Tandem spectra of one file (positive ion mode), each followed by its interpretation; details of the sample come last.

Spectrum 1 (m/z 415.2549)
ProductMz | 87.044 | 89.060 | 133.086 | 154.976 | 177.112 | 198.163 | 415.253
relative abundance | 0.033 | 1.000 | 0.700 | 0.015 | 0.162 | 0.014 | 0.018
annotation | - | C4H9O2+ (*CCOCCO) | C6H13O3+ (*CCOCCOCCO) | - | C8H17O4+ (*CCOCCOCCOCCO) | - | C18H39O10+ precursor
C18H38O10, seen as [M+H]+; assigned to Nonaethylene glycol, OCCOCCOCCOCCOCCOCCOCCOCCOCCO. Class: Organooxygen compounds. (p = 0.92). Retention time: 2.1 min.
Chance of each structure for C18H38O10 [M+H]+: Nonaethylene glycol, OCCOCCOCCOCCOCCOCCOCCOCCOCCO 0.92; none of these 0.08

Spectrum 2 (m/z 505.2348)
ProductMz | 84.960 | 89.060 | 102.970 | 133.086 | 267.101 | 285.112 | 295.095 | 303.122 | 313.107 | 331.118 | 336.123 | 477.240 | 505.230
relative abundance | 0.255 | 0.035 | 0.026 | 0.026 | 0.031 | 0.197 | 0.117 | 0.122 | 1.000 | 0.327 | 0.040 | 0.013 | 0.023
No confident match or formula. Retention time: 2.2 min.

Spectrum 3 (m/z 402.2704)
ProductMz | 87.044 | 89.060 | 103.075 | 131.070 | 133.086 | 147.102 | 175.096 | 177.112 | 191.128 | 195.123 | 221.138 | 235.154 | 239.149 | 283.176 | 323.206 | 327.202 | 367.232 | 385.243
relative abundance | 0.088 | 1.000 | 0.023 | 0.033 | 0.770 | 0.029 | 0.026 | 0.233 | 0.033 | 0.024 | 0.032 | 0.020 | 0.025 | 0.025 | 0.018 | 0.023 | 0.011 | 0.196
annotation | C4H7O2+ | C4H9O2+ | - | - | C6H13O3+ | - | - | C8H17O4+ | - | - | - | - | - | - | - | - | - | C17H37O9+
Likely formula C17H36O9 ([M+NH4]+, ion C17H40NO9+). Class: Organooxygen compounds. (p = 0.97). Retention time: 2.2 min.
Chance of each structure for C17H36O9 [M+NH4]+: COCCOCCOCCOCCOCCOCCOCCOCCO 0.23; OCCOCCOCCOCCCOCCOCCOCCOCCO (in silico) 0.06; OCCOCCOCCCOCCOCCOCCOCCOCCO (in silico) 0.03; none of these 0.68

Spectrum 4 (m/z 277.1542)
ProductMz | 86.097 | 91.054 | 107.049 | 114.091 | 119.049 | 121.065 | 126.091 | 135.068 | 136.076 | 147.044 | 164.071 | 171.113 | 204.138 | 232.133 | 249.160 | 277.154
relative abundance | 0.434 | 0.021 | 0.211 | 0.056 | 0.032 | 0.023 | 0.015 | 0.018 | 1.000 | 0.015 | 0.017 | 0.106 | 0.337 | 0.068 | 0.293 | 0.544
annotation | C5H12N+ | C7H7+ | C7H7O+ | C6H12NO+ | C8H7O+ | C8H9O+ | C7H12NO+ | - | C8H10NO+ | C9H7O2+ | C9H10NO2+ | C8H15N2O2+ | C13H18NO+ | C14H18NO2+ | C14H21N2O2+ | C15H21N2O3+ precursor
[M+H]+, C15H20N2O3, CC(C)CC1NC(=O)C(Cc2ccc(O)cc2)NC1=O, Cyclo(Tyr-Leu) [level 2] Isomers are not excluded. Class: Carboxylic acids and derivatives. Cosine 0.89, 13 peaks. Retention time: 2.2 min.

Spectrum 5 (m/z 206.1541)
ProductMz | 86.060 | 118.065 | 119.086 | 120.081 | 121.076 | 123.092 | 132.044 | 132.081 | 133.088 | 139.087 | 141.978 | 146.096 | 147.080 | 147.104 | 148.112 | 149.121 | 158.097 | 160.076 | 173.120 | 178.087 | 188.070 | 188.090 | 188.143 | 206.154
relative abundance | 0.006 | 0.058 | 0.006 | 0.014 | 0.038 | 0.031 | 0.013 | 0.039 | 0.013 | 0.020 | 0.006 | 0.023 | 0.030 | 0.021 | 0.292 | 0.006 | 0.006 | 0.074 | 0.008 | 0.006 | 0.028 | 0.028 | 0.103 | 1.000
annotation | - | C8H8N+ | - | C8H10N+ | - | - | - | C9H10N+ | - | - | - | C10H12N+ | C10H11O+ | - | C10H14N+ | - | - | - | - | - | - | - | C13H18N+ | C13H20NO+ precursor
The ion is C13H20NO+. (p = 0.99). Retention time: 2.2 min.

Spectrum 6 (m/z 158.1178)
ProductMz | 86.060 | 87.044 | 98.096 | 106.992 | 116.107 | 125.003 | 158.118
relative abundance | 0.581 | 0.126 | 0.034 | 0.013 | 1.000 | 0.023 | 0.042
annotation | C4H8NO+ | C4H7O2+ | - | - | C6H14NO+ | - | C8H16NO2+ precursor
Likely formula C8H15NO2 ([M+H]+, ion C8H16NO2+). (p = 0.91). Retention time: 2.3 min.

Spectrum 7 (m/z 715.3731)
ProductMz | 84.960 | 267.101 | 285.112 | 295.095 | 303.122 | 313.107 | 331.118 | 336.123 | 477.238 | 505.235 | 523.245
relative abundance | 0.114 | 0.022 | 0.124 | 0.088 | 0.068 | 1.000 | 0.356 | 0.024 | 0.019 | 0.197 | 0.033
Unknown. Retention time: 2.1 min.

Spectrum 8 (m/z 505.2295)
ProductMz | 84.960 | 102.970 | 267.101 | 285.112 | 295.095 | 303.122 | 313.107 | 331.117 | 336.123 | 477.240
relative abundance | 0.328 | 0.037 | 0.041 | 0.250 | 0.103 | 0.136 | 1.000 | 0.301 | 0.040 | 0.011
Unknown. Retention time: 2.2 min.

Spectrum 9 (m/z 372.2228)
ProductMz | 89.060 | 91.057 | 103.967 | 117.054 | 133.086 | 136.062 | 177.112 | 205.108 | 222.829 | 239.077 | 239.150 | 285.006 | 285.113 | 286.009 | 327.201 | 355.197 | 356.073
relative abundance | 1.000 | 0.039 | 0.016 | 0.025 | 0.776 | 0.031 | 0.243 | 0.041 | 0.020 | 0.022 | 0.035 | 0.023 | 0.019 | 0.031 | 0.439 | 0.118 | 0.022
annotation | C4H9O2+ | - | - | - | C6H13O3+ | - | C8H17O4+ | - | - | - | - | - | - | - | C14H31O8+ | C15H31O9+ | -
Likely formula C15H30O9 ([M+NH4]+, ion C15H34NO9+). Class: Carboxylic acids and derivatives. (p = 0.95). Retention time: 2.2 min.
Chance of each structure for C15H30O9 [M+NH4]+: O=COCCOCCOCCOCCOCCOCCOCCO (in silico) 0.22; O=C(O)CCOCCOCCOCCOCCOCCOCCO 0.05; none of these 0.73

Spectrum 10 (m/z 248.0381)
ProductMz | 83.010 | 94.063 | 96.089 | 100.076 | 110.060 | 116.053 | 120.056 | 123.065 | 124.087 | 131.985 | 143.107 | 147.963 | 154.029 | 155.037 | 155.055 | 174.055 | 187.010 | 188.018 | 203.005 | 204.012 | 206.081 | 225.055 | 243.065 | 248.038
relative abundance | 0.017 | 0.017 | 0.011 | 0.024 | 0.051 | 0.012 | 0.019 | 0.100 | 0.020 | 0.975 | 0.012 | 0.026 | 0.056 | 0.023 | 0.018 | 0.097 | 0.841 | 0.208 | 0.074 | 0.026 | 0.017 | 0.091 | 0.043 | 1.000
No annotation. Retention time: 2.2 min.

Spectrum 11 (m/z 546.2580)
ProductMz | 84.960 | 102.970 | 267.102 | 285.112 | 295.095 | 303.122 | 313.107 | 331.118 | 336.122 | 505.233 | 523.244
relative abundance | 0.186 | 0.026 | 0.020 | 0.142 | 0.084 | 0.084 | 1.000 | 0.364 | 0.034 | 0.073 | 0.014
Not annotated. Retention time: 2.2 min.

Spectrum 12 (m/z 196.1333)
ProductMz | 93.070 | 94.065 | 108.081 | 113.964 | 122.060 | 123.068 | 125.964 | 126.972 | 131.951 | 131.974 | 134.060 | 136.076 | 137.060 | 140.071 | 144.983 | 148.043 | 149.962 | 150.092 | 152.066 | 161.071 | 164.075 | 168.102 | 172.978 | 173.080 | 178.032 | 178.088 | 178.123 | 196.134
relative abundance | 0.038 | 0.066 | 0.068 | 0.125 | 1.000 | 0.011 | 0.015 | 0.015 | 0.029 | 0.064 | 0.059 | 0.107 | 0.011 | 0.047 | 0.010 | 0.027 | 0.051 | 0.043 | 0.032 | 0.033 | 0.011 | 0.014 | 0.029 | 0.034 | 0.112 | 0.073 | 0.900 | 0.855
annotation | - | C6H8N+ | C7H10N+ | - | C7H8NO+ | - | - | - | - | - | C8H8NO+ | C8H10NO+ | - | C7H10NO2+ | - | - | - | C9H12NO+ | - | - | - | - | - | - | - | - | C11H16NO+ | C11H18NO2+ precursor
The ion is C11H18NO2+. (p = 1.00). Retention time: 2.1 min.

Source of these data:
Organism: Amycolatopsis
MS platform: Q-Exactive
Preparation in this study: Cell culture extracts analysed by LC-MS/MS on a Q-Exactive instrument.
Study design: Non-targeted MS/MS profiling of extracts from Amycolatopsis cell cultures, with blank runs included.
Method: Q-Exactive LC-MS/MS
Material: cell culture extract
Data set: Amycolatopsis Extracts
